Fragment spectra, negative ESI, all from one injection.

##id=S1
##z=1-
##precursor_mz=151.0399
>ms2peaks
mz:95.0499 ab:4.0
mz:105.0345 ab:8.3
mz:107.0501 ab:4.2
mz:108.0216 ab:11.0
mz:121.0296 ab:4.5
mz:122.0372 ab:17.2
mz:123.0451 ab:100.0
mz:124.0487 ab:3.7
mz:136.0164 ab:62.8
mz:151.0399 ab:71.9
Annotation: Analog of 3-methylcatechol (Cc1cccc(O)c1O); mass difference +27.9949, +CO. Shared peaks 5, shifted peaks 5. Formula C8H8O3, [M-H]-. Treat the relationship as a lead only. Energy setting: 27.5.
Annotated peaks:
151.0399 C8H7O3- (precursor)
136.0164 C7H4O3-•
123.0451 C7H7O2-
122.0372 C7H6O2-•
121.0296 C7H5O2-
108.0216 C6H4O2-•
105.0345 C7H5O-
95.0499 C6H7O-

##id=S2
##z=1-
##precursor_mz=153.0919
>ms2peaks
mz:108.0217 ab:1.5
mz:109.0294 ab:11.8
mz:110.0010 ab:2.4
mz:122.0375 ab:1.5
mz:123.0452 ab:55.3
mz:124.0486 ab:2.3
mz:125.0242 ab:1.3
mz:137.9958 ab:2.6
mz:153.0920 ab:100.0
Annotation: Composition C9H13O2-; not identified further. Energy setting: 27.5.
Annotated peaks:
153.0920 C9H13O2- (precursor)
123.0452 C7H7O2-
109.0294 C6H5O2-

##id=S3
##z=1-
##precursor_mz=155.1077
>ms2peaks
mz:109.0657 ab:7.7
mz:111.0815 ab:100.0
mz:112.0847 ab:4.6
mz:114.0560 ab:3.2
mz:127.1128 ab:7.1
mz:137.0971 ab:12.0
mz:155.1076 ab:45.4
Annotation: Likely formula C9H16O2 ([M-H]-, ion C9H15O2-). Energy setting: 27.5.
Annotated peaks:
155.1076 C9H15O2- (precursor)
137.0971 C9H13O-
127.1128 C8H15O-
111.0815 C7H11O-
109.0657 C7H9O-
Candidates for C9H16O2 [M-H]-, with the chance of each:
3-hydroxynon-3-en-2-one, CCCCCC=C(O)C(C)=O, p=21%
other, p=79%

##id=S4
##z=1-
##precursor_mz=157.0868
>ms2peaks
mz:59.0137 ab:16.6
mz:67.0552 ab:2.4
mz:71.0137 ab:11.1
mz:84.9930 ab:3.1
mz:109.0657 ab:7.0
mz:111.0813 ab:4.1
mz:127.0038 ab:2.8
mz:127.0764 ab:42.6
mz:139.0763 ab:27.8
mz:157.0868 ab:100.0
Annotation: Composition C8H13O3-; not identified further. Energy setting: 27.5.
Annotated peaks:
157.0868 C8H13O3- (precursor)
139.0763 C8H11O2-
127.0764 C7H11O2-
111.0813 C7H11O-
109.0657 C7H9O-
84.9930 C3HO3-
71.0137 C3H3O2-
67.0552 C5H7-
59.0137 C2H3O2-

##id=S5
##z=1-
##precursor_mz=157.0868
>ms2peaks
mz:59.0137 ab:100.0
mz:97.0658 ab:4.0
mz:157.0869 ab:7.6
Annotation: Composition C8H13O3-; not identified further. Energy setting: 27.5.
Annotated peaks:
157.0869 C8H13O3- (precursor)
97.0658 C6H9O-
59.0137 C2H3O2-

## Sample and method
Species named by the depositors: Osmanthus fragrans
MS platform: Q Exactive
Study: Reference metabolome of Osmanthus fragrans, several tissues, redundant spectra removed
